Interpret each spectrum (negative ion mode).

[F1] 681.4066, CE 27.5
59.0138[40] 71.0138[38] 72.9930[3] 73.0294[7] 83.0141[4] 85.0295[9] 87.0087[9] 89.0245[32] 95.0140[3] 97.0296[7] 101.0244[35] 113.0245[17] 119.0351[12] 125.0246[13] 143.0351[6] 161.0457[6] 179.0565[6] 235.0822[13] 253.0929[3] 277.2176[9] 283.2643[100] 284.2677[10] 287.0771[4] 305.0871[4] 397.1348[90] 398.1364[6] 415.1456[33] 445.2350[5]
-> The ion is C33H61O14-.
Assigned peaks: 59.0138 = C2H3O2- | 71.0138 = C3H3O2- | 73.0294 = C3H5O2- | 85.0295 = C4H5O2- | 87.0087 = C3H3O3- | 89.0245 = C3H5O3- | 97.0296 = C5H5O2- | 101.0244 = C4H5O3- | 113.0245 = C5H5O3- | 119.0351 = C4H7O4- | 125.0246 = C6H5O3- | 143.0351 = C6H7O4- | 161.0457 = C6H9O5- | 179.0565 = C6H11O6- | 235.0822 = C9H15O7- | 277.2176 = C18H29O2- | 283.2643 = C18H35O2- | 397.1348 = C15H25O12- | 415.1456 = C15H27O13-

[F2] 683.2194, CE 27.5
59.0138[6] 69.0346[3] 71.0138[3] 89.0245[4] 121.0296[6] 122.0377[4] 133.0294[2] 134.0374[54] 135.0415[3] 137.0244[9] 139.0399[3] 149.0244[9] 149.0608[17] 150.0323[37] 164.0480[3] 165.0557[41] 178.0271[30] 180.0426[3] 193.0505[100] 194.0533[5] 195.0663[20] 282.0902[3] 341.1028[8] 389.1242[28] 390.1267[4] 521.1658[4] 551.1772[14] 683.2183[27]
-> C31H39O17-; most likely C31H40O17 as [M-H]-. No structure assigned.
Assigned peaks: 59.0138 = C2H3O2- | 121.0296 = C7H5O2- | 134.0374 = C8H6O2-• | 137.0244 = C7H5O3- | 149.0244 = C8H5O3- | 149.0608 = C9H9O2- | 150.0323 = C8H6O3-• | 165.0557 = C9H9O3- | 178.0271 = C9H6O4-• | 193.0505 = C10H9O4- | 195.0663 = C10H11O4- | 389.1242 = C20H21O8- | 551.1772 = C26H31O13- | 683.2183 = C31H39O17- precursor

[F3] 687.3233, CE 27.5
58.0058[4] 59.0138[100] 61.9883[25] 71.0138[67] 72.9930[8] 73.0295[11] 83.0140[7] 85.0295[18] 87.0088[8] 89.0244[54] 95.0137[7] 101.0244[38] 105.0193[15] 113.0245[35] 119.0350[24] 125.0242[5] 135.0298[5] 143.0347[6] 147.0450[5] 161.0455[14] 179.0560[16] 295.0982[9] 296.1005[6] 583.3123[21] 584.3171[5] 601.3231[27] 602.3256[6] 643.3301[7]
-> The ion is C33H51O15-.
Assigned peaks: 59.0138 = C2H3O2- | 71.0138 = C3H3O2- | 72.9930 = C2HO3- | 73.0295 = C3H5O2- | 83.0140 = C4H3O2- | 85.0295 = C4H5O2- | 87.0088 = C3H3O3- | 89.0244 = C3H5O3- | 95.0137 = C5H3O2- | 101.0244 = C4H5O3- | 105.0193 = C3H5O4- | 113.0245 = C5H5O3- | 119.0350 = C4H7O4- | 125.0242 = C6H5O3- | 135.0298 = C4H7O5- | 143.0347 = C6H7O4- | 147.0450 = C9H7O2- | 161.0455 = C6H9O5- | 179.0560 = C6H11O6- | 295.0982 = C18H15O4- | 583.3123 = C30H47O11- | 601.3231 = C30H49O12-

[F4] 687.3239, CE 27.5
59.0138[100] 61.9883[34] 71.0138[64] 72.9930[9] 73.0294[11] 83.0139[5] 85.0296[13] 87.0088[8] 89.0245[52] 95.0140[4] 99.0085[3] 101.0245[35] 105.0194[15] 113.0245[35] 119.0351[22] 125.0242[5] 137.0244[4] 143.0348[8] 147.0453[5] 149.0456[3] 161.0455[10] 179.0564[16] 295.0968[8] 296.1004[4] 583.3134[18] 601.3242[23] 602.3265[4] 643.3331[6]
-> The ion is C33H51O15-.
Assigned peaks: 59.0138 = C2H3O2- | 71.0138 = C3H3O2- | 72.9930 = C2HO3- | 73.0294 = C3H5O2- | 83.0139 = C4H3O2- | 85.0296 = C4H5O2- | 87.0088 = C3H3O3- | 89.0245 = C3H5O3- | 95.0140 = C5H3O2- | 101.0245 = C4H5O3- | 105.0194 = C3H5O4- | 113.0245 = C5H5O3- | 119.0351 = C4H7O4- | 125.0242 = C6H5O3- | 143.0348 = C6H7O4- | 147.0453 = C9H7O2- | 161.0455 = C6H9O5- | 179.0564 = C6H11O6- | 583.3134 = C30H47O11- | 601.3242 = C30H49O12- | 643.3331 = C32H51O13-

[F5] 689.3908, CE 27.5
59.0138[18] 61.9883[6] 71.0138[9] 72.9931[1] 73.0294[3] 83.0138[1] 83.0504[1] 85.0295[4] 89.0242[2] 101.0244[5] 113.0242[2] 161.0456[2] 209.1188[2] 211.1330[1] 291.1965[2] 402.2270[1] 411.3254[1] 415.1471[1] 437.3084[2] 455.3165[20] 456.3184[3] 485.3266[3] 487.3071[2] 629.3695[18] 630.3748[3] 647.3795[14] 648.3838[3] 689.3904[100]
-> The ion is C38H57O11-.
Assigned peaks: 59.0138 = C2H3O2- | 71.0138 = C3H3O2- | 72.9931 = C2HO3- | 73.0294 = C3H5O2- | 83.0138 = C4H3O2- | 83.0504 = C5H7O- | 85.0295 = C4H5O2- | 89.0242 = C3H5O3- | 101.0244 = C4H5O3- | 113.0242 = C5H5O3- | 161.0456 = C6H9O5- | 209.1188 = C12H17O3- | 291.1965 = C18H27O3- | 437.3084 = C29H41O3- | 455.3165 = C29H43O4- | 487.3071 = C29H43O6- | 629.3695 = C36H53O9- | 689.3904 = C38H57O11- precursor

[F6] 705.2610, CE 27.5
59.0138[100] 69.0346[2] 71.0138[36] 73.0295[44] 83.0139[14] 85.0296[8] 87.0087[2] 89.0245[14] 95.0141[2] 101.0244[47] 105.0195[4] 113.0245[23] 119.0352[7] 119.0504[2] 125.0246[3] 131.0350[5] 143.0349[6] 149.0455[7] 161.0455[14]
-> The ion is C31H45O18-.
Assigned peaks: 59.0138 = C2H3O2- | 71.0138 = C3H3O2- | 73.0295 = C3H5O2- | 83.0139 = C4H3O2- | 85.0296 = C4H5O2- | 89.0245 = C3H5O3- | 101.0244 = C4H5O3- | 105.0195 = C3H5O4- | 113.0245 = C5H5O3- | 119.0352 = C4H7O4- | 131.0350 = C5H7O4- | 143.0349 = C6H7O4- | 149.0455 = C5H9O5- | 161.0455 = C6H9O5-

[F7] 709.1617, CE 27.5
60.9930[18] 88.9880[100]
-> C31H33O19- fits the precursor and fragments; [M-H]- of C31H34O19. Structure not assigned.
Assigned peaks: 60.9930 = CHO3- | 88.9880 = C2HO4-

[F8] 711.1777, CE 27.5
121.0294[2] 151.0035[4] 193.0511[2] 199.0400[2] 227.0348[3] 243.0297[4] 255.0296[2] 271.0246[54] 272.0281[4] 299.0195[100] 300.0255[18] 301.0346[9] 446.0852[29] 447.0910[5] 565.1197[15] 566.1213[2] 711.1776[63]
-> C31H35O19-; most likely C31H36O19 as [M-H]-. No structure assigned.
Candidates for C31H36O19 [M-H]-, with the chance of each: CC1OC(Oc2cc(O)c3c(=O)c(OC4OC(CO)C(O)C4OC4OCC(O)C(O)C4O)c(-c4ccc(O)c(O)c4)oc3c2)C(O)C(O)C1O (in silico) (13%) | CC1OC(Oc2cc(O)c3c(=O)c(OC4OCC(O)C(O)C4OC4OCC(O)(CO)C4O)c(-c4ccc(O)c(O)c4)oc3c2)C(O)C(O)C1O (in silico) (4%) | CC1OC(Oc2cc(O)c3c(=O)c(OC4OCC(O)C(O)C4OC4OCC(O)C(O)C4O)c(-c4ccc(O)c(O)c4)oc3c2)C(O)C(O)C1O (in silico) (3%) | not listed (80%)
Assigned peaks: 243.0297 = C13H7O5- | 446.0852 = C21H18O11-• | 565.1197 = C25H25O15- | 711.1776 = C31H35O19- precursor

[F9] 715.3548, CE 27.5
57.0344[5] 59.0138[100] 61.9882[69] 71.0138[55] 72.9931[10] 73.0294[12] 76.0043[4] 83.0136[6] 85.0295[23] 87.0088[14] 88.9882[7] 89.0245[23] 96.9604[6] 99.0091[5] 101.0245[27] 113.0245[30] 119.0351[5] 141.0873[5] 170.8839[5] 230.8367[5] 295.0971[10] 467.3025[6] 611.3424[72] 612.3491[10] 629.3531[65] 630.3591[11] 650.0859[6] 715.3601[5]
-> The ion is C35H55O15-.
Assigned peaks: 57.0344 = C3H5O- | 59.0138 = C2H3O2- | 71.0138 = C3H3O2- | 72.9931 = C2HO3- | 73.0294 = C3H5O2- | 83.0136 = C4H3O2- | 85.0295 = C4H5O2- | 87.0088 = C3H3O3- | 88.9882 = C2HO4- | 89.0245 = C3H5O3- | 99.0091 = C4H3O3- | 101.0245 = C4H5O3- | 113.0245 = C5H5O3- | 119.0351 = C4H7O4- | 467.3025 = C26H43O7- | 715.3601 = C35H55O15- precursor

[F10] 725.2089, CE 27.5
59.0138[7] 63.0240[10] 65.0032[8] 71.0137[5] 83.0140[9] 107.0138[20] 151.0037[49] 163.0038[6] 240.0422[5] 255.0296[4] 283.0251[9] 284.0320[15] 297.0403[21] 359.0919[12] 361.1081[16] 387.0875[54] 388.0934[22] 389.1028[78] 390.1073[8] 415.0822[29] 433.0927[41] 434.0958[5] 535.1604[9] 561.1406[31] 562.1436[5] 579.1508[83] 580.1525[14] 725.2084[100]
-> C36H37O16-; most likely C36H38O16 as [M-H]-. No structure assigned.
Assigned peaks: 59.0138 = C2H3O2- | 63.0240 = C5H3- | 65.0032 = C4HO- | 71.0137 = C3H3O2- | 83.0140 = C4H3O2- | 297.0403 = C16H9O6- | 361.1081 = C22H17O5- | 387.0875 = C23H15O6- | 389.1028 = C23H17O6- | 415.0822 = C24H15O7- | 433.0927 = C24H17O8- | 561.1406 = C30H25O11- | 579.1508 = C30H27O12- | 725.2084 = C36H37O16- precursor

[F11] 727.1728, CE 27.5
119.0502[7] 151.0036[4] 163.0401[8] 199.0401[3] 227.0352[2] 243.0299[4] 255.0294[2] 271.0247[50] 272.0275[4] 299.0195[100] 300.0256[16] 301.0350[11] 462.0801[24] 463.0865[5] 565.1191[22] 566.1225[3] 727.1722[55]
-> C31H35O20-; most likely C31H36O20 as [M-H]-. No structure assigned. Class: Flavonoids.
Candidates for C31H36O20 [M-H]-, with the chance of each: O=c1c(OC2OCC(O)C(O)C2OC2OCC(O)C(O)C2O)c(-c2ccc(O)c(O)c2)oc2cc(OC3OC(CO)C(O)C(O)C3O)cc(O)c12 (in silico) (10%) | O=c1c(OC2OCC(O)C(O)C2OC2OCC(O)(CO)C2O)c(-c2ccc(O)c(O)c2)oc2cc(OC3OC(CO)C(O)C(O)C3O)cc(O)c12 (in silico) (8%) | O=c1c(OC2OCC(OC3OCC(O)C(O)C3O)C(O)C2O)c(-c2ccc(O)c(O)c2)oc2cc(OC3OC(CO)C(O)C(O)C3O)cc(O)c12 (7%) | not listed (75%)
Assigned peaks: 119.0502 = C8H7O- | 163.0401 = C9H7O3- | 462.0801 = C21H18O12-• | 727.1722 = C31H35O20- precursor

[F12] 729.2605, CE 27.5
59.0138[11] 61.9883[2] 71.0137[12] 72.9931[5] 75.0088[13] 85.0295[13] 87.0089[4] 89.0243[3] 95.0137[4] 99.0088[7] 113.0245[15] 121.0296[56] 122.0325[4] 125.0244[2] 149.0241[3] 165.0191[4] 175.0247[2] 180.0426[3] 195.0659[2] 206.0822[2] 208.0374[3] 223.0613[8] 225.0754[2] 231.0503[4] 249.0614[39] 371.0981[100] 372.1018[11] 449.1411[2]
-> The ion is C33H45O18-. Class: Prenol lipids.
Assigned peaks: 59.0138 = C2H3O2- | 71.0137 = C3H3O2- | 72.9931 = C2HO3- | 75.0088 = C2H3O3- | 85.0295 = C4H5O2- | 95.0137 = C5H3O2- | 99.0088 = C4H3O3- | 113.0245 = C5H5O3- | 121.0296 = C7H5O2- | 223.0613 = C11H11O5- | 249.0614 = C9H13O8- | 371.0981 = C16H19O10-

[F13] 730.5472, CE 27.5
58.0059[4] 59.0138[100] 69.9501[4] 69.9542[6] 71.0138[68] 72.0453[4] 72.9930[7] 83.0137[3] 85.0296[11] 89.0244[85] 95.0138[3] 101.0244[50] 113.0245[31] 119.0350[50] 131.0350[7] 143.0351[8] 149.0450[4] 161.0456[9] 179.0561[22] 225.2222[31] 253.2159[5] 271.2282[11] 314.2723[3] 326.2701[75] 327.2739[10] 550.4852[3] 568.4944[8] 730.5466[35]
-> The ion is C40H76NO10-.
Assigned peaks: 59.0138 = C2H3O2- | 71.0138 = C3H3O2- | 72.9930 = C2HO3- | 85.0296 = C4H5O2- | 89.0244 = C3H5O3- | 101.0244 = C4H5O3- | 113.0245 = C5H5O3- | 119.0350 = C4H7O4- | 131.0350 = C5H7O4- | 143.0351 = C6H7O4- | 149.0450 = C5H9O5- | 161.0456 = C6H9O5- | 179.0561 = C6H11O6- | 225.2222 = C15H29O- | 271.2282 = C16H31O3- | 326.2701 = C19H36NO3- | 568.4944 = C34H66NO5- | 730.5466 = C40H76NO10- precursor

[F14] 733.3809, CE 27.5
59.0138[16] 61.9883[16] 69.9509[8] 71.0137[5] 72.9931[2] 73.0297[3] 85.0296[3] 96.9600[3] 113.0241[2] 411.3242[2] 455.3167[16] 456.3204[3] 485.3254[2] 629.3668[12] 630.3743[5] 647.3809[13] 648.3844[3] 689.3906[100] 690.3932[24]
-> The ion is C39H57O13-. Class: Prenol lipids.
Assigned peaks: 59.0138 = C2H3O2- | 71.0137 = C3H3O2- | 455.3167 = C29H43O4- | 647.3809 = C36H55O10- | 689.3906 = C38H57O11-

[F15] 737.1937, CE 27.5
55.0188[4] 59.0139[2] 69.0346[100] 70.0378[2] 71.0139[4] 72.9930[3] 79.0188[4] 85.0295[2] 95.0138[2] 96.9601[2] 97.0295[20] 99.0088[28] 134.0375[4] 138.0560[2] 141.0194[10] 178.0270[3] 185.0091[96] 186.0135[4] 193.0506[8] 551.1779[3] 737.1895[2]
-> C33H37O19-; most likely C33H38O19 as [M-H]-. No structure assigned.
Assigned peaks: 55.0188 = C3H3O- | 69.0346 = C4H5O- | 79.0188 = C5H3O- | 97.0295 = C5H5O2- | 99.0088 = C4H3O3- | 141.0194 = C6H5O4- | 185.0091 = C7H5O6- | 193.0506 = C10H9O4- | 737.1895 = C33H37O19- precursor

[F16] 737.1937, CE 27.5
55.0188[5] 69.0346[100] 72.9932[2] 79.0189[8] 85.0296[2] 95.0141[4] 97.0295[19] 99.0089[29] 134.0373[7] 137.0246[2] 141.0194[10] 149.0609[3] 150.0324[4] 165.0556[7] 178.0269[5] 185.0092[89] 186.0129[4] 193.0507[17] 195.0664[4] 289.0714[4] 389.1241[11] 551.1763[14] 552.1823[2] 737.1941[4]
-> C33H37O19-; most likely C33H38O19 as [M-H]-. No structure assigned.
Assigned peaks: 55.0188 = C3H3O- | 69.0346 = C4H5O- | 79.0189 = C5H3O- | 97.0295 = C5H5O2- | 99.0089 = C4H3O3- | 141.0194 = C6H5O4- | 165.0556 = C9H9O3- | 185.0092 = C7H5O6- | 193.0507 = C10H9O4- | 389.1241 = C20H21O8- | 737.1941 = C33H37O19- precursor

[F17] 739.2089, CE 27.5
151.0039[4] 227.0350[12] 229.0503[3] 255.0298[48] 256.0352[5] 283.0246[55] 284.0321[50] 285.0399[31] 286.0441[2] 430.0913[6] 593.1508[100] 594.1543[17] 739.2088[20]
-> Level 2: Kaempferol-3-Glucoside-2''-Rhamnoside-7-Rhamnoside | C33H40O19 | [M-H]- | CC1OC(Oc2cc(O)c3c(=O)c(OC4OC(CO)C(O)C(O)C4OC4OC(C)C(O)C(O)C4O)c(-c4ccc(O)cc4)oc3c2)C(O)C(O)C1O Alternative with the same formula: Kaempferol-3-O-robinoside-7-O-rhamnoside (CC1OC(OCC2OC(Oc3c(-c4ccc(O)cc4)oc4cc(OC5OC(C)C(O)C(O)C5O)cc(O)c4c3=O)C(O)C(O)C2O)C(O)C(O)C1O).
Assigned peaks: 593.1508 = C27H29O15- | 739.2088 = C33H39O19- precursor

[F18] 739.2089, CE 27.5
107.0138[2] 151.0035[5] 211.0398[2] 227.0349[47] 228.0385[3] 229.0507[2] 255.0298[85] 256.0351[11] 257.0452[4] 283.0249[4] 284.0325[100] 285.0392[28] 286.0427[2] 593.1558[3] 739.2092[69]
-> Clitorin, C33H40O19, [M-H]-, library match (level 2). SMILES CC1OC(OCC2OC(Oc3c(-c4ccc(O)cc4)oc4cc(O)cc(O)c4c3=O)C(OC3OC(C)C(O)C(O)C3O)C(O)C2O)C(O)C(O)C1O Stereochemistry is not determined.
Assigned peaks: 211.0398 = C13H7O3- | 227.0349 = C13H7O4- | 229.0507 = C13H9O4- | 284.0325 = C15H8O6-• | 739.2092 = C33H39O19- precursor

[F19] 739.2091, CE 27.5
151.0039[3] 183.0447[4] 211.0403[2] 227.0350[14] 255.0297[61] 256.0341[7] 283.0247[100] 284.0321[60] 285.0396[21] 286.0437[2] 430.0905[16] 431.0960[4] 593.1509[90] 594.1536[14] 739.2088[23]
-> Putatively Kaempferol-3-Glucoside-2''-Rhamnoside-7-Rhamnoside (C33H40O19, [M-H]-): CC1OC(Oc2cc(O)c3c(=O)c(OC4OC(CO)C(O)C(O)C4OC4OC(C)C(O)C(O)C4O)c(-c4ccc(O)cc4)oc3c2)C(O)C(O)C1O Ambiguous: Kaempferol-3-O-robinoside-7-O-rhamnoside (CC1OC(OCC2OC(Oc3c(-c4ccc(O)cc4)oc4cc(OC5OC(C)C(O)C(O)C5O)cc(O)c4c3=O)C(O)C(O)C2O)C(O)C(O)C1O) fits too.
Assigned peaks: 430.0905 = C21H18O10-• | 593.1509 = C27H29O15- | 739.2088 = C33H39O19- precursor

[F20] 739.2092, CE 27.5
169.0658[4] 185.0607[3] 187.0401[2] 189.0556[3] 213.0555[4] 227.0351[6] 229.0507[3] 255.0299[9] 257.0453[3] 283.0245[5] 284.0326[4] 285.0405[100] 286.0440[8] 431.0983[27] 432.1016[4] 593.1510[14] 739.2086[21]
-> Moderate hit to Grosvenorine, CC1OC(Oc2c(-c3ccc(O)cc3)oc3cc(OC4OC(C)C(O)C(O)C4OC4OC(CO)C(O)C(O)C4O)cc(O)c3c2=O)C(O)C(O)C1O; C33H40O19 as [M-H]-. The formula is firmer than the structure.
Assigned peaks: 169.0658 = C12H9O- | 185.0607 = C12H9O2- | 187.0401 = C11H7O3- | 213.0555 = C13H9O3- | 227.0351 = C13H7O4- | 229.0507 = C13H9O4- | 285.0405 = C15H9O6- | 431.0983 = C21H19O10- | 593.1510 = C27H29O15- | 739.2086 = C33H39O19- precursor

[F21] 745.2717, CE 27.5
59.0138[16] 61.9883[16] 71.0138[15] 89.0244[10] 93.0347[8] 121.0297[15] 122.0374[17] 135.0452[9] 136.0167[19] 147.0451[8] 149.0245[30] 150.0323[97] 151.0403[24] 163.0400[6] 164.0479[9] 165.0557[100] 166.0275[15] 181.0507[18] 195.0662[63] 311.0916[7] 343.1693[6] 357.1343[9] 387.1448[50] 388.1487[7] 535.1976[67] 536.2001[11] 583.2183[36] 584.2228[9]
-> The ion is C37H45O16-. Class: Lignan glycosides.
Assigned peaks: 59.0138 = C2H3O2- | 71.0138 = C3H3O2- | 89.0244 = C3H5O3- | 93.0347 = C6H5O- | 121.0297 = C7H5O2- | 122.0374 = C7H6O2-• | 135.0452 = C8H7O2- | 136.0167 = C7H4O3-• | 147.0451 = C9H7O2- | 149.0245 = C8H5O3- | 150.0323 = C8H6O3-• | 151.0403 = C8H7O3- | 163.0400 = C9H7O3- | 165.0557 = C9H9O3- | 166.0275 = C8H6O4-• | 181.0507 = C9H9O4- | 195.0662 = C10H11O4- | 357.1343 = C20H21O6- | 387.1448 = C21H23O7- | 535.1976 = C30H31O9- | 583.2183 = C31H35O11-

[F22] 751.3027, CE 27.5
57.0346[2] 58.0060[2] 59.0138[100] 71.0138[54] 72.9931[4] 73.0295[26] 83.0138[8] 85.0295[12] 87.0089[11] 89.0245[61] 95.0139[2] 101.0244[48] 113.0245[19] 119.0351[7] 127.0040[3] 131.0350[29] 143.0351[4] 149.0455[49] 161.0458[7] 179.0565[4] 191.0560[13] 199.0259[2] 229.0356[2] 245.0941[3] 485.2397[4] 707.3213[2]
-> Ion formula probably C33H51O19-.
Assigned peaks: 59.0138 = C2H3O2- | 71.0138 = C3H3O2- | 73.0295 = C3H5O2- | 83.0138 = C4H3O2- | 85.0295 = C4H5O2- | 87.0089 = C3H3O3- | 89.0245 = C3H5O3- | 101.0244 = C4H5O3- | 113.0245 = C5H5O3- | 119.0351 = C4H7O4- | 131.0350 = C5H7O4- | 149.0455 = C5H9O5- | 161.0458 = C6H9O5- | 179.0565 = C6H11O6- | 191.0560 = C7H11O6- | 485.2397 = C24H37O10-

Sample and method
Source given for the study: Euonymus alatus
Mass spectrometer: Q Exactive
Dataset: Reference metabolome of Euonymus alatus, several tissues, redundant spectra removed
